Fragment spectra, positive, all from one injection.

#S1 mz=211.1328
(95.086 34) (C7H11+ (C5H8O3 lost))
(107.086 42) (C8H11+ (C4H8O3 lost))
(109.066 43) (C7H9O+ (C5H10O2 lost))
(109.102 42) (C8H13+ (C4H6O3 lost))
(111.081 34) (C7H11O+ (C5H8O2 lost))
(119.061 29)
(123.081 49)
(123.117 31)
(151.112 100) (C10H15O+ (C2H4O2 lost))
(193.123 35) (C12H17O2+ (H2O lost))
What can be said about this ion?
Ion C12H19O3+, likely [M+H]+ of C12H18O3; structure open. Elutes at 13.4 min.

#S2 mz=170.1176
(79.055 64) (C6H7+ (C3H9NO2 lost))
(81.071 52) (C6H9+ (C3H7NO2 lost))
(83.086 38) (C6H11+ (C3H5NO2 lost))
(93.071 100) (C7H9+ (C2H7NO2 lost))
(97.102 37) (C7H13+ (C2H3NO2 lost))
(107.086 98) (C8H11+ (CH5NO2 lost))
(109.066 68) (C7H9O+ (C2H7NO lost))
(111.081 57) (C7H11O+ (C2H5NO lost))
(125.097 71)
(135.081 97) (C9H11O+ (H2O + NH3 lost))
Identity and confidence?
Ion formula C9H16NO2+; adduct and structure open. Elutes at 13.1 min.

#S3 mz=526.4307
(69.071 10) (C5H9+)
(89.061 100)
(95.086 11) (C7H11+)
(97.066 9) (C6H9O+)
(109.102 17) (C8H13+)
(123.081 13)
(123.117 9)
(133.087 68)
(177.113 20)
(327.202 40)
What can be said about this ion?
Ion C27H60NO8+, likely [M+NH4]+ of C27H56O8; structure open. Likely class: Organooxygen compounds. Elutes at 13.1 min.
Chance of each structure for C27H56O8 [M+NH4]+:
CCCCCCCCCCCCCOCCOCCOCCOCCOCCOCCOCCO (0.19)
CCCCCCCCCCCC(C)OCCOCCOCCOCCOCCOCCOCCO (in silico) (0.10)
not listed (0.71)

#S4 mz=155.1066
(55.055 16) (C4H7+ (C5H8O2 lost))
(67.055 100) (C5H7+ (C4H8O2 lost))
(81.071 21) (C6H9+ (C3H6O2 lost))
(95.086 35) (C7H11+ (C2H4O2 lost))
(97.066 13) (C6H9O+ (C3H6O lost))
(109.066 10) (C7H9O+ (C2H6O lost))
(109.102 45) (C8H13+ (CH2O2 lost))
(111.081 11) (C7H11O+ (C2H4O lost))
(137.097 13)
(155.107 11) (C9H15O2+ (precursor))
Identity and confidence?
Ion formula C9H15O2+; adduct and structure open. Elutes at 12.5 min.

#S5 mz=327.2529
(67.055 37) (C5H7+)
(81.071 53) (C6H9+)
(93.071 34) (C7H9+)
(95.087 51) (C7H11+)
(97.066 41) (C6H9O+)
(109.102 100) (C8H13+)
(123.081 50)
(137.097 47)
(139.076 64) (C8H11O2+ (C11H24O2 lost))
(155.107 50) (C9H15O2+ (C10H20O2 lost))
What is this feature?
Ion C19H35O4+, likely [M+H]+ of C19H34O4; structure open. Likely class: Fatty Acyls. Elutes at 12.5 min.

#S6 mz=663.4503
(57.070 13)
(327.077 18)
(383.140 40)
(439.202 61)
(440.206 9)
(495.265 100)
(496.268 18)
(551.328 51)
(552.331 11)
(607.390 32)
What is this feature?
No confident match or formula. Elutes at 12.1 min.

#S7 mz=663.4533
(57.071 14)
(327.079 19)
(383.142 42) (C22H24O4P+)
(439.205 63) (C26H32O4P+)
(440.208 11)
(495.268 100) (C30H40O4P+ (C12H24 lost))
(496.271 19)
(551.331 53) (C34H48O4P+ (C8H16 lost))
(552.334 13)
(607.393 36) (C38H56O4P+ (C4H8 lost))
What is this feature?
Level 2: Tris(2,4-di-tert-butylphenyl)phosphate | C42H63O4P | [M+H]+ | CC(C)(C)c1ccc(OP(=O)(Oc2ccc(C(C)(C)C)cc2C(C)(C)C)Oc2ccc(C(C)(C)C)cc2C(C)(C)C)c(C(C)(C)C)c1. Elutes at 13.0 min.

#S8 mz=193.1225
(95.086 18) (C7H11+ (C5H6O2 lost))
(107.086 29) (C8H11+ (C4H6O2 lost))
(109.102 27) (C8H13+ (C4H4O2 lost))
(119.086 21) (C9H11+ (C3H6O2 lost))
(133.102 26)
(135.081 32) (C9H11O+ (C3H6O lost))
(151.112 40) (C10H15O+ (C2H2O lost))
(152.071 19)
(175.113 21) (C12H15O+ (H2O lost))
(193.123 100) (C12H17O2+ (precursor))
Annotation?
Ion formula C12H17O2+; adduct and structure open. Elutes at 12.7 min.

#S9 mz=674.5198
(60.046 17) (C2H6NO+)
(81.071 13) (C6H9+)
(95.086 19) (C7H11+)
(109.102 13) (C8H13+)
(200.202 28) (C12H26NO+)
(266.285 24) (C18H36N+)
(284.296 40)
(466.464 100) (C30H60NO2+)
(467.467 20)
(484.474 26) (C30H62NO3+ (C7H10O6 lost))
Which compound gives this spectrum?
Ion C37H72NO9+, likely [M+H]+ of C37H71NO9; structure open. Likely class: Sphingolipids. Elutes at 12.6 min.

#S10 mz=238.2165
(69.071 4) (C5H9+ (C10H19NO lost))
(93.071 5) (C7H9+ (C8H19NO lost))
(95.086 6) (C7H11+ (C8H17NO lost))
(100.113 17) (C6H14N+ (C9H14O lost))
(109.102 4) (C8H13+ (C7H15NO lost))
(121.102 28)
(123.081 12)
(138.128 91) (C9H16N+ (C6H12O lost))
(139.132 6)
(238.217 100) (C15H28NO+ (precursor))
Which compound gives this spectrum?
Ion formula C15H28NO+; adduct and structure open. Elutes at 13.0 min.

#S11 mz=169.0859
(79.055 40) (C6H7+ (C3H6O3 lost))
(81.071 55) (C6H9+ (C3H4O3 lost))
(93.071 56) (C7H9+ (C2H4O3 lost))
(97.102 19) (C7H13+ (C2O3 lost))
(107.086 58) (C8H11+ (CH2O3 lost))
(109.066 100) (C7H9O+ (C2H4O2 lost))
(111.081 20) (C7H11O+ (C2H2O2 lost))
(123.081 51)
(125.097 37)
(135.081 58)
Annotation?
Ion formula C9H13O3+; adduct and structure open. Elutes at 12.8 min.

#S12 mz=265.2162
(67.055 68) (C5H7+ (C12H22O2 lost))
(69.071 34) (C5H9+ (C12H20O2 lost))
(81.071 88) (C6H9+ (C11H20O2 lost))
(93.071 32) (C7H9+ (C10H20O2 lost))
(95.086 100) (C7H11+ (C10H18O2 lost))
(107.086 35) (C8H11+ (C9H18O2 lost))
(109.102 86) (C8H13+ (C9H16O2 lost))
(121.102 40)
(123.081 29)
(123.117 33)
Annotation?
Ion formula C17H29O2+; adduct and structure open. Elutes at 13.0 min.

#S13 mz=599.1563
(57.034 6) (C3H5O+)
(95.086 7) (C7H11+)
(99.081 7) (C6H11O+)
(109.101 9) (C8H13+)
(123.080 6)
(251.046 100) (C5H17O7P2+)
(263.046 18) (C6H17O7P2+)
(285.122 7)
(291.077 86) (C8H21O7P2+)
(292.081 7)
What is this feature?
Ion C30H33O9P2+, likely [M+H]+ of C30H32O9P2; structure open. Elutes at 11.9 min.
Chance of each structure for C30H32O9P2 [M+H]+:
CC(COP(=O)(Oc1ccccc1)Oc1ccccc1)OC(C)COP(=O)(Oc1ccccc1)Oc1ccccc1 (0.11)
O=P(OCCCOCCCOP(=O)(Oc1ccccc1)Oc1ccccc1)(Oc1ccccc1)Oc1ccccc1 (in silico) (0.06)
CC(COCC(C)OP(=O)(Oc1ccccc1)Oc1ccccc1)OP(=O)(Oc1ccccc1)Oc1ccccc1 (in silico) (0.04)
not listed (0.79)

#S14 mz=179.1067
(95.086 17) (C7H11+ (C4H4O2 lost))
(109.102 15) (C8H13+ (C3H2O2 lost))
(119.086 13) (C9H11+ (C2H4O2 lost))
(121.102 39)
(133.102 16)
(136.089 16) (C9H12O+•)
(137.097 100)
(161.097 19) (C11H13O+ (H2O lost))
(162.128 13)
(179.107 88) (C11H15O2+ (precursor))
What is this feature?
Ion formula C11H15O2+; adduct and structure open. Elutes at 13.4 min.

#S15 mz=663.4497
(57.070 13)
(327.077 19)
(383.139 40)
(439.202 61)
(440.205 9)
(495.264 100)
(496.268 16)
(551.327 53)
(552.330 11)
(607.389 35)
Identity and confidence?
No annotation. Elutes at 11.9 min.

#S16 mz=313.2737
(57.035 26) (C3H5O+)
(57.071 75) (C4H9+)
(69.071 24) (C5H9+)
(71.087 59) (C5H11+)
(81.071 32) (C6H9+)
(83.086 31) (C6H11+)
(85.102 32) (C6H13+)
(95.086 44) (C7H11+)
(109.102 43) (C8H13+)
(313.275 100) (C19H37O3+ (precursor))
Which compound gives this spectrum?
Ion formula C19H37O3+; adduct and structure open. Likely class: Glycerolipids. Elutes at 13.2 min.

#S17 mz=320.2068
(95.086 39) (C7H11+)
(97.066 82) (C6H9O+)
(99.045 35) (C5H7O2+)
(99.081 46) (C6H11O+)
(101.060 29) (C5H9O2+)
(109.102 44) (C8H13+)
(113.060 100) (C6H9O2+)
(121.102 28)
(123.081 55)
(127.076 39) (C7H11O2+ (C8H19NO4 lost))
Identity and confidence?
Ion C15H30NO6+, likely [M+NH4]+ of C15H26O6; structure open. Elutes at 13.0 min.
Chance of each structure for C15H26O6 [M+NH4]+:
CC1(C)OCC(C2OC(C)(C)OC2C2COC(C)(C)O2)O1 (0.19)
not listed (0.81)

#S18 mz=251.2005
(67.055 54) (C5H7+ (C11H20O2 lost))
(81.071 88) (C6H9+ (C10H18O2 lost))
(93.071 62) (C7H9+ (C9H18O2 lost))
(95.086 95) (C7H11+ (C9H16O2 lost))
(107.086 69) (C8H11+ (C8H16O2 lost))
(109.102 78) (C8H13+ (C8H14O2 lost))
(121.102 84)
(123.081 67)
(125.097 100)
(251.202 54) (C16H27O2+ (precursor))
Best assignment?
Ion formula C16H27O2+; adduct and structure open. Elutes at 12.7 min.

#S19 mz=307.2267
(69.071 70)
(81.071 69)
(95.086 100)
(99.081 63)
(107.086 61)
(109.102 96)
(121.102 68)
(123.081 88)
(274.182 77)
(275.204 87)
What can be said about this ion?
No annotation. Elutes at 12.9 min.

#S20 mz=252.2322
(69.071 13) (C5H9+ (C11H21NO lost))
(95.086 20) (C7H11+ (C9H19NO lost))
(107.086 17) (C8H11+ (C8H19NO lost))
(109.102 20) (C8H13+ (C8H17NO lost))
(113.060 13)
(114.129 18) (C7H16N+ (C9H14O lost))
(121.102 38)
(123.081 26)
(138.128 94) (C9H16N+ (C7H14O lost))
(252.233 100) (C16H30NO+ (precursor))
Which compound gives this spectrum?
Ion formula C16H30NO+; adduct and structure open. Elutes at 13.2 min.

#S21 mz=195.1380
(89.061 42)
(107.086 36) (C8H11+ (C4H8O2 lost))
(111.081 34) (C7H11O+ (C5H8O lost))
(119.086 28) (C9H11+ (C3H8O2 lost))
(121.102 43)
(135.117 35)
(137.097 100)
(153.092 35) (C9H13O2+ (C3H6 lost))
(159.117 29) (C12H15+ (2 H2O lost))
(195.139 32) (C12H19O2+ (precursor))
Which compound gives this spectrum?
Ion formula C12H19O2+; adduct and structure open. Elutes at 13.4 min.

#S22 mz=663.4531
(57.071 15)
(327.079 21)
(383.142 41)
(439.205 64) (C26H32O4P+)
(440.208 11)
(495.268 100) (C30H40O4P+ (C12H24 lost))
(496.271 20)
(551.330 46) (C34H48O4P+ (C8H16 lost))
(552.334 10)
(607.393 29)
Best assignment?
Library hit: Tris(2,4-di-tert-butylphenyl)phosphate; C42H63O4P; [M+H]+; CC(C)(C)c1ccc(OP(=O)(Oc2ccc(C(C)(C)C)cc2C(C)(C)C)Oc2ccc(C(C)(C)C)cc2C(C)(C)C)c(C(C)(C)C)c1. Compound class: Organic acids and derivatives / Organic phosphoric acids and derivatives. Elutes at 13.4 min.

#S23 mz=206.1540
(107.086 7) (C8H11+ (C5H9NO lost))
(115.965 7)
(116.054 6)
(119.086 8) (C9H11+ (C4H9NO lost))
(121.102 10)
(149.097 13) (C10H13O+ (C3H7N lost))
(149.133 7) (C11H17+ (C2H3NO lost))
(165.128 11) (C11H17O+ (C2H3N lost))
(188.144 10) (C13H18N+ (H2O lost))
(206.155 100) (C13H20NO+ (precursor))
Identity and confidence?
Ion formula C13H20NO+; adduct and structure open. Elutes at 12.8 min.

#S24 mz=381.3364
(69.071 58) (C5H9+)
(83.087 43) (C6H11+)
(89.061 29)
(95.086 61) (C7H11+)
(109.102 100) (C8H13+)
(111.081 28) (C7H11O+)
(121.102 36)
(123.118 52)
(151.149 36) (C11H19+)
(363.327 49) (C24H43O2+ (H2O lost))
Identity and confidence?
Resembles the [M+H]+ spectrum of FA 22:1 (m/z 339.3258); the precursor differs by +C2H2O. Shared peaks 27, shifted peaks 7. Ion C24H45O3+, neutral C24H44O3. The scaffold is a hypothesis. Elutes at 12.6 min.

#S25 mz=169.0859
(79.055 30) (C6H7+ (C3H6O3 lost))
(81.071 58) (C6H9+ (C3H4O3 lost))
(93.071 42) (C7H9+ (C2H4O3 lost))
(107.086 42) (C8H11+ (CH2O3 lost))
(109.066 100) (C7H9O+ (C2H4O2 lost))
(111.045 22) (C6H7O2+ (C3H6O lost))
(111.081 17) (C7H11O+ (C2H2O2 lost))
(123.081 54)
(125.097 26)
(135.081 42)
What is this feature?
Ion formula C9H13O3+; adduct and structure open. Elutes at 13.3 min.

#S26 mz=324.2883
(69.071 59) (C5H9+)
(81.071 61) (C6H9+)
(95.086 100) (C7H11+)
(97.065 53) (C6H9O+)
(99.081 51) (C6H11O+)
(109.102 69) (C8H13+)
(113.096 63) (C7H13O+)
(121.101 55)
(123.081 53)
(125.096 57)
What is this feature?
Ion formula C20H38NO2+; adduct and structure open. Another ion of the same compound would help confirm this. Elutes at 12.2 min.

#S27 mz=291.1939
(81.070 57) (C6H9+)
(93.070 71) (C7H9+ (C11H18O3 lost))
(95.086 78) (C7H11+ (C11H16O3 lost))
(107.086 64) (C8H11+ (C10H16O3 lost))
(109.101 100) (C8H13+ (C10H14O3 lost))
(121.101 91)
(123.080 56)
(135.117 58)
(149.132 43)
(169.086 54)
Annotation?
Ion formula C18H27O3+; adduct and structure open. Elutes at 12.0 min.

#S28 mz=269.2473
(57.071 57) (C4H9+)
(69.071 100) (C5H9+)
(81.071 71) (C6H9+ (C11H24O2 lost))
(83.086 94) (C6H11+ (C11H22O2 lost))
(95.086 69) (C7H11+ (C10H22O2 lost))
(97.102 69) (C7H13+ (C10H20O2 lost))
(121.102 77)
(135.117 75)
(219.211 88)
(228.233 61)
Annotation?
Ion formula C17H33O2+; adduct and structure open. Likely class: Fatty Acyls. Elutes at 12.4 min.
Chance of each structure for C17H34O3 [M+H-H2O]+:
methyl 7-hydroxyhexadecanoate, CCCCCCCCCC(O)CCCCCC(=O)OC (0.07)
methyl 10-hydroxyhexadecanoate, CCCCCCC(O)CCCCCCCCC(=O)OC (0.07)
methyl 8-hydroxyhexadecanoate, CCCCCCCCC(O)CCCCCCC(=O)OC (0.06)
methyl 6-hydroxyhexadecanoate, CCCCCCCCCCC(O)CCCCC(=O)OC (0.05)
methyl 9-hydroxyhexadecanoate, CCCCCCCC(O)CCCCCCCC(=O)OC (0.03)
not listed (0.72)

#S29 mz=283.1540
(69.071 34) (C5H9+)
(81.071 31) (C6H9+)
(83.087 32) (C6H11+)
(95.086 63) (C7H11+ (C8H12O5 lost))
(97.066 39) (C6H9O+ (C9H14O4 lost))
(109.102 63) (C8H13+ (C7H10O5 lost))
(113.060 33) (C6H9O2+ (C9H14O3 lost))
(121.102 38)
(123.081 100)
(137.097 39)
Best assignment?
Ion C15H23O5+, likely [M+H]+ of C15H22O5; structure open. Elutes at 13.5 min.

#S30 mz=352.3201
(67.055 44) (C5H7+)
(69.071 49) (C5H9+)
(81.071 79) (C6H9+)
(83.086 38) (C6H11+)
(95.086 100) (C7H11+)
(109.102 89) (C8H13+)
(121.102 31)
(123.081 47)
(123.117 46)
(335.295 57)
What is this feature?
Ion formula C22H42NO2+; adduct and structure open. Likely class: Fatty Acyls. Elutes at 12.3 min.

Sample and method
Source given for the study: environmental samples
Method: laboratory 12
Material: algae extract
Extract: PPL solid-phase extraction
Project: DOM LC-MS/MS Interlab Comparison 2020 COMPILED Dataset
